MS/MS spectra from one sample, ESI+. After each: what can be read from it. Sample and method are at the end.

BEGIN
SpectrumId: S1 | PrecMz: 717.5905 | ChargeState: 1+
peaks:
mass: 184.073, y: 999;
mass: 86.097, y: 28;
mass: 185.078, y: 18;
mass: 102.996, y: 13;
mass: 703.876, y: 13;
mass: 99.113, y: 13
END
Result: sphingomyelin; SM 35:1;O2; C40H81N2O6P; [M+H]+. It comes off at 11.4 min. CE 30.
Peak assignments: 184.073 = C5H15NO4P+

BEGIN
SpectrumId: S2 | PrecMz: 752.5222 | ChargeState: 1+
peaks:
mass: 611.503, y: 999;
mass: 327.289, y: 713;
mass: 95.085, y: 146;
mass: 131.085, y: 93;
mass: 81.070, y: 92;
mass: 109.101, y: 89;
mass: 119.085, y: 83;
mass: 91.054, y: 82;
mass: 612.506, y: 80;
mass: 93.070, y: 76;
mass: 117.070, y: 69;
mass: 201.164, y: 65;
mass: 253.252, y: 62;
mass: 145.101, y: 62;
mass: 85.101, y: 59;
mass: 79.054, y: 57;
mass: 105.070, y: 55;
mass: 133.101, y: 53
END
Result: Fragments are those of a phosphatidylethanolamine. Mass fits PE 37:5, C42H74NO8P, as [M+H]+. It comes off at 11.3 min. CE 30.
Peak assignments: 611.503 = C40H67O4+ (C2H8NO4P lost); 327.289 = C20H39O3+; 253.252 = C17H33O+; 201.164 = C15H21+; 145.101 = C11H13+; 133.101 = C10H13+; 131.085 = C10H11+; 119.085 = C9H11+; 117.070 = C9H9+; 109.101 = C8H13+; 105.070 = C8H9+; 95.085 = C7H11+; 93.070 = C7H9+; 91.054 = C7H7+; 85.101 = C6H13+; 81.070 = C6H9+; 79.054 = C6H7+

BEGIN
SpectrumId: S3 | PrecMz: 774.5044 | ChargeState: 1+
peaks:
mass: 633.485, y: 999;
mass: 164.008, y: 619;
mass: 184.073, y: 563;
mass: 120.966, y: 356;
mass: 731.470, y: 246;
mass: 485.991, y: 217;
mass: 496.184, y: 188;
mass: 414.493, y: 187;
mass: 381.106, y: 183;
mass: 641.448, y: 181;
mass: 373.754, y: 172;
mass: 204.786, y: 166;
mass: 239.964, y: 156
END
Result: The ion is C42H74NNaO8P+. Class: Glycerophospholipids. This ion alone may not settle the call. Confidence 0.98. It comes off at 11.3 min. CE 30.
Peak assignments: 381.106 = C16H23NaO7P+; 164.008 = C2H8NNaO4P+

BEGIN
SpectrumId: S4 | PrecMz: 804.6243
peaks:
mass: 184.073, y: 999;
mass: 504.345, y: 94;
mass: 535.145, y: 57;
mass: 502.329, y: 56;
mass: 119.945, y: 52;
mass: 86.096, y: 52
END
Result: Unassigned. It comes off at 11.4 min. CE 30.

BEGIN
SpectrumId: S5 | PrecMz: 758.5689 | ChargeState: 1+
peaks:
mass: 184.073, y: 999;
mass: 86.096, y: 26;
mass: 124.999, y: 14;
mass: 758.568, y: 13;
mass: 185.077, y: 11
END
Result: Lipid PC 34:2 (C42H80NO8P, [M+H]+); chains and positions are not fixed. Confidence 0.99. It comes off at 11.3 min. CE 30.
Peak assignments: 758.568 = C42H81NO8P+ precursor; 184.073 = C5H15NO4P+

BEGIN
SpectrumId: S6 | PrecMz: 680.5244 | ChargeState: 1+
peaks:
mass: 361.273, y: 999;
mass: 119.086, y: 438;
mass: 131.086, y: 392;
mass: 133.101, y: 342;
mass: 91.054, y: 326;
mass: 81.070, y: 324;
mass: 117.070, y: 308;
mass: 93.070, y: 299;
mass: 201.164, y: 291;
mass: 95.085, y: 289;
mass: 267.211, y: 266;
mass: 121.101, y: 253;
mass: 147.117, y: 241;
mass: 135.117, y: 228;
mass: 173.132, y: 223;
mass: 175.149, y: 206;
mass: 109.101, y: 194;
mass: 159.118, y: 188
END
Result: Tentative composition C43H70NO5+. It comes off at 11.5 min. CE 30.
Peak assignments: 361.273 = C23H37O3+; 267.211 = C20H27+; 201.164 = C15H21+; 173.132 = C13H17+; 147.117 = C11H15+; 135.117 = C10H15+; 133.101 = C10H13+; 131.086 = C10H11+; 121.101 = C9H13+; 119.086 = C9H11+; 117.070 = C9H9+; 109.101 = C8H13+; 95.085 = C7H11+; 93.070 = C7H9+; 91.054 = C7H7+; 81.070 = C6H9+

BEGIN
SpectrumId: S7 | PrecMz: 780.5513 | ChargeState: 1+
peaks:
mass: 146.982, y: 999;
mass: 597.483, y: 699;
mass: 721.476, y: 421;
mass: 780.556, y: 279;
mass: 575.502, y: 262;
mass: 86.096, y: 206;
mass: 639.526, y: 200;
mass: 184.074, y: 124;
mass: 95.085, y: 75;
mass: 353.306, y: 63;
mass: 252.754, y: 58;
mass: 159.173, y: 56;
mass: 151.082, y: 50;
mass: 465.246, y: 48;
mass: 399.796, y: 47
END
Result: The ion is C42H80NNaO8P+. Class: Glycerophospholipids. Confidence 0.99. It comes off at 11.3 min. CE 30.
Peak assignments: 780.556 = C42H80NNaO8P+ precursor; 721.476 = C39H71NaO8P+ (C3H9N lost); 575.502 = C37H67O4+; 146.982 = C2H5NaO4P+; 95.085 = C7H11+; 86.096 = C5H12N+

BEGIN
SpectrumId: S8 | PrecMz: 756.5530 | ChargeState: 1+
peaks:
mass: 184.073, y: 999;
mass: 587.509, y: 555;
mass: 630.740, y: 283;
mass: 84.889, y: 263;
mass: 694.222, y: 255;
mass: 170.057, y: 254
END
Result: Level 3: PC 34:3 | C42H78NO8P | [M+H]+. It comes off at 11.3 min. CE 30.
Peak assignments: 184.073 = C5H15NO4P+; 170.057 = C4H13NO4P+

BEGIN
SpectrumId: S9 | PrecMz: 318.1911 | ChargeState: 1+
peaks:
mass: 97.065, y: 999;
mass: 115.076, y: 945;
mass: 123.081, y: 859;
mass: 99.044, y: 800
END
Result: The ion is C15H28NO6+. Confidence 0.93. It comes off at 11.4 min. CE 30.
Peak assignments: 123.081 = C8H11O+ (C7H17NO5 lost); 115.076 = C6H11O2+; 99.044 = C5H7O2+; 97.065 = C6H9O+

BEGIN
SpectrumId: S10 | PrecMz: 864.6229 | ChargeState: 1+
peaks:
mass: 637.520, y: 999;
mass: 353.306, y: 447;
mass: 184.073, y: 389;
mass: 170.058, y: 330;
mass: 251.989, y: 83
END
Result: Not annotated. It comes off at 11.5 min. CE 30.

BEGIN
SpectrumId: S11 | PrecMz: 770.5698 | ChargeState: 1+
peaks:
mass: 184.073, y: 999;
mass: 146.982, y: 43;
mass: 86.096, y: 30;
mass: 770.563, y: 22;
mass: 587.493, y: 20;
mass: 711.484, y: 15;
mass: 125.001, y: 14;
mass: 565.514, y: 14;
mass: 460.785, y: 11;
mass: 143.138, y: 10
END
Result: Likely formula C43H80NO8P ([M+H]+, ion C43H81NO8P+). Class: Glycerophospholipids. Confidence 0.97. It comes off at 11.4 min. CE 30.
Peak assignments: 770.563 = C43H81NO8P+ precursor; 184.073 = C5H15NO4P+

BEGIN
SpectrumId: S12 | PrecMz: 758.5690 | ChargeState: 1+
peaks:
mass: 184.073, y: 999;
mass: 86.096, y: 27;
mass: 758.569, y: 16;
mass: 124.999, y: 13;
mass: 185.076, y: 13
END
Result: Lipid PC 34:2 (C42H80NO8P, [M+H]+); chains and positions are not fixed. Confidence 0.99. It comes off at 11.5 min. CE 30.
Peak assignments: 758.569 = C42H81NO8P+ precursor; 184.073 = C5H15NO4P+

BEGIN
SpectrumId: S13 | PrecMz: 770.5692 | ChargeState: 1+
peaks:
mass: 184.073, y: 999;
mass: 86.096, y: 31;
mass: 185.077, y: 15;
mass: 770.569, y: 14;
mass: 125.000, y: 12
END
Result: Likely formula C43H80NO8P ([M+H]+, ion C43H81NO8P+). Class: Glycerophospholipids. Confidence 0.98. It comes off at 11.3 min. CE 30.
Peak assignments: 770.569 = C43H81NO8P+ precursor; 184.073 = C5H15NO4P+

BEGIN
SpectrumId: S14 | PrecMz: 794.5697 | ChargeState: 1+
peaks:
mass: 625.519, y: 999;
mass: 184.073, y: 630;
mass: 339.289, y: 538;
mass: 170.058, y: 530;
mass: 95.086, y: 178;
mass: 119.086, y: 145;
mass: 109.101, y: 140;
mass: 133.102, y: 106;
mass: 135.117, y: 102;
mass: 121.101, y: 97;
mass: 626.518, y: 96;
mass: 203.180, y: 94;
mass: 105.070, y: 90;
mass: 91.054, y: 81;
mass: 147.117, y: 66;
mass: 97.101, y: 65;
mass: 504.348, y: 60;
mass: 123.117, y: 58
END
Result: The ion is C45H81NO8P+. Class: Glycerophospholipids. Confidence 0.99. It comes off at 11.4 min. CE 30.
Peak assignments: 625.519 = C41H69O4+ (C4H12NO4P lost); 339.289 = C21H39O3+; 203.180 = C15H23+; 184.073 = C5H15NO4P+; 170.058 = C4H13NO4P+; 147.117 = C11H15+; 135.117 = C10H15+; 133.102 = C10H13+; 123.117 = C9H15+; 121.101 = C9H13+; 119.086 = C9H11+; 109.101 = C8H13+; 105.070 = C8H9+; 97.101 = C7H13+; 95.086 = C7H11+; 91.054 = C7H7+

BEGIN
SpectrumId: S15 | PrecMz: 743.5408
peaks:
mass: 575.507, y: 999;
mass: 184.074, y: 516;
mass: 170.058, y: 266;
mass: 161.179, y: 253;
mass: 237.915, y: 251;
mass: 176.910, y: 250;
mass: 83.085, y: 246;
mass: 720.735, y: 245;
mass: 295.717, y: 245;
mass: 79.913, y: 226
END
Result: Not annotated. It comes off at 11.3 min. CE 30.

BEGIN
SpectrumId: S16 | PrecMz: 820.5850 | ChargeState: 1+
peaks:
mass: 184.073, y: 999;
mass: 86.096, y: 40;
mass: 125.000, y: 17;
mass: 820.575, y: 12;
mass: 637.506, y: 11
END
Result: Likely formula C47H82NO8P ([M+H]+, ion C47H83NO8P+). Class: Glycerophospholipids. Confidence 0.96. It comes off at 11.5 min. CE 30.
Peak assignments: 820.575 = C47H83NO8P+ precursor; 184.073 = C5H15NO4P+

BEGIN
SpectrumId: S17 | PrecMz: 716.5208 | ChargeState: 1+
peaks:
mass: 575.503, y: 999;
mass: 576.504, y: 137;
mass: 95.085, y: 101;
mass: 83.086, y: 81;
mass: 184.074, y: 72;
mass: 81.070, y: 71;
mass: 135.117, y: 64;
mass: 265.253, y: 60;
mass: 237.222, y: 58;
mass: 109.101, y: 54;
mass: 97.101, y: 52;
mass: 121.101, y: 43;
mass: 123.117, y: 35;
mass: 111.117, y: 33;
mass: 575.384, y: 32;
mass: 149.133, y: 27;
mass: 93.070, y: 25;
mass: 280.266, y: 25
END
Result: The ion is C39H75NO8P+. Class: Glycerophospholipids. Confidence 0.99. It comes off at 11.5 min. CE 30.
Peak assignments: 575.503 = C37H67O4+ (C2H8NO4P lost); 184.074 = C5H15NO4P+; 135.117 = C10H15+; 121.101 = C9H13+; 109.101 = C8H13+; 97.101 = C7H13+; 95.085 = C7H11+; 83.086 = C6H11+; 81.070 = C6H9+

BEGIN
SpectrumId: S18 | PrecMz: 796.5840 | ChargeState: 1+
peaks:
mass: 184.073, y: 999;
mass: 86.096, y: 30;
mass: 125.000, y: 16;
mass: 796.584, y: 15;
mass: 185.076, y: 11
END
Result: Tentative composition C45H83NO8P+. It comes off at 11.4 min. CE 30.
Peak assignments: 796.584 = C45H83NO8P+ precursor; 184.073 = C5H15NO4P+

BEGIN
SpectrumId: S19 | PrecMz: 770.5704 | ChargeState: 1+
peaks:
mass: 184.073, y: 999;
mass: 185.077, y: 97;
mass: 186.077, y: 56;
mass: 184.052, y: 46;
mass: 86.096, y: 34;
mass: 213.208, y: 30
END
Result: The ion is C43H81NO8P+. Class: Glycerophospholipids. Confidence 1.00. It comes off at 11.4 min. CE 30.
Peak assignments: 184.073 = C5H15NO4P+

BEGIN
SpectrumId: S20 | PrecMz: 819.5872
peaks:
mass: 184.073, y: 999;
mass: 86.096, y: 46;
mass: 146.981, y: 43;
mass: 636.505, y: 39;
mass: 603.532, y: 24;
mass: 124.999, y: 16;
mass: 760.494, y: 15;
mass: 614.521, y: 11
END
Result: Unknown. It comes off at 11.3 min. CE 30.

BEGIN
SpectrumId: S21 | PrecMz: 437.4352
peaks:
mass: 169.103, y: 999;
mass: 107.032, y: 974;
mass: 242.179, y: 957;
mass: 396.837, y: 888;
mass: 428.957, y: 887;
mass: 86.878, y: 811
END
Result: No annotation. It comes off at 11.3 min. CE 30.

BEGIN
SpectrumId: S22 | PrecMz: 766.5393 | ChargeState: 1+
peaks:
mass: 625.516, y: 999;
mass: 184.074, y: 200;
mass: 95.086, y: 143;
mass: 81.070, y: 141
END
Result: The ion is C43H77NO8P+. Class: Glycerophospholipids. Confidence 0.91. It comes off at 11.5 min. CE 30.
Peak assignments: 625.516 = C41H69O4+ (C2H8NO4P lost); 184.074 = C5H15NO4P+; 95.086 = C7H11+; 81.070 = C6H9+

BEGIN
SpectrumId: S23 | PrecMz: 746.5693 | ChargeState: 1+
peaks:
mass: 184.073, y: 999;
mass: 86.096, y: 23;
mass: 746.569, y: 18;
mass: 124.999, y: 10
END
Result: Likely formula C41H80NO8P ([M+H]+, ion C41H81NO8P+). Class: Glycerophospholipids. Confidence 0.94. It comes off at 11.3 min. CE 30.
Peak assignments: 746.569 = C41H81NO8P+ precursor; 184.073 = C5H15NO4P+

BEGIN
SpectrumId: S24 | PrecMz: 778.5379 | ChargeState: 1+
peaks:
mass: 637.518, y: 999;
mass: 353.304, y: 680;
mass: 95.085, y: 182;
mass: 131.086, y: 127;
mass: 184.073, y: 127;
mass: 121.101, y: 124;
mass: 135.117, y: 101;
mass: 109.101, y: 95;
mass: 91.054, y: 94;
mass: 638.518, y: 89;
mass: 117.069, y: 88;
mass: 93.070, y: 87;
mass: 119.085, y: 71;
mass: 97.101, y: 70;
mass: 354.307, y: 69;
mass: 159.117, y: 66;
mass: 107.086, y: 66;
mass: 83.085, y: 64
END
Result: The ion is C44H77NO8P+. Class: Glycerophospholipids. Confidence 1.00. It comes off at 11.5 min. CE 30.
Peak assignments: 637.518 = C42H69O4+ (C2H8NO4P lost); 353.304 = C22H41O3+; 184.073 = C5H15NO4P+; 159.117 = C12H15+; 135.117 = C10H15+; 131.086 = C10H11+; 121.101 = C9H13+; 119.085 = C9H11+; 117.069 = C9H9+; 109.101 = C8H13+; 107.086 = C8H11+; 97.101 = C7H13+; 95.085 = C7H11+; 93.070 = C7H9+; 91.054 = C7H7+; 83.085 = C6H11+

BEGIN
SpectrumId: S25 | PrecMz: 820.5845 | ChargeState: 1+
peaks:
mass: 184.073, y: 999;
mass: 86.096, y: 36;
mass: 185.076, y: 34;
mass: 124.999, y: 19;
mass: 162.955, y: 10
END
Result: The ion is C47H83NO8P+. Class: Glycerophospholipids. Confidence 0.99. It comes off at 11.4 min. CE 30.
Peak assignments: 184.073 = C5H15NO4P+

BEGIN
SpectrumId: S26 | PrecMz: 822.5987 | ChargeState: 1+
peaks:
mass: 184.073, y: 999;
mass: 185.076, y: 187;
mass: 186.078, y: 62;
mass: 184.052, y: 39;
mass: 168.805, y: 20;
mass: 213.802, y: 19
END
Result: The ion is C47H85NO8P+. Class: Glycerophospholipids. Confidence 0.99. It comes off at 11.4 min. CE 30.
Peak assignments: 184.073 = C5H15NO4P+

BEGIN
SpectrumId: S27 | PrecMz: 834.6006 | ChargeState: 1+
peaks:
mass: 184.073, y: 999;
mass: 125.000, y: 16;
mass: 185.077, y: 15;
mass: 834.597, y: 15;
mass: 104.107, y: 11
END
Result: Lipid PC 40:6 (C48H84NO8P, [M+H]+); chains and positions are not fixed. Confidence 0.98. It comes off at 11.3 min. CE 30.
Peak assignments: 834.597 = C48H85NO8P+ precursor; 184.073 = C5H15NO4P+

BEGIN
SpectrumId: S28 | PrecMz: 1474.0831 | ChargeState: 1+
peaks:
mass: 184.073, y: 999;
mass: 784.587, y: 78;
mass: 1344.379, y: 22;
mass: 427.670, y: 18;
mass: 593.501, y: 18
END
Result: Unassigned. It comes off at 11.3 min. CE 30.

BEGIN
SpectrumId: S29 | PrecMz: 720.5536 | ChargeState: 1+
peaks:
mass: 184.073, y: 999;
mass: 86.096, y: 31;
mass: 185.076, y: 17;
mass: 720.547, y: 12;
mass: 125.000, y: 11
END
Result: Lipid PC 31:0 (C39H78NO8P, [M+H]+); chains and positions are not fixed. Confidence 0.99. It comes off at 11.4 min. CE 30.
Peak assignments: 720.547 = C39H79NO8P+ precursor; 184.073 = C5H15NO4P+

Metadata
Sample origin: Caenorhabditis elegans
MS platform: Thermo Orbitrap ID-X Tribrid
Study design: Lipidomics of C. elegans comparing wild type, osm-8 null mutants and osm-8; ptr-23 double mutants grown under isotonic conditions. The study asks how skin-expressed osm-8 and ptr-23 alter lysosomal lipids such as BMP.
Sample metadata: material: whole worms (day 1 adults); medium: NGM plates with OP50, 51 mM NaCl; genotype: wild type; method: positive mode lipidomics, C18; time: day 1 adult
Project: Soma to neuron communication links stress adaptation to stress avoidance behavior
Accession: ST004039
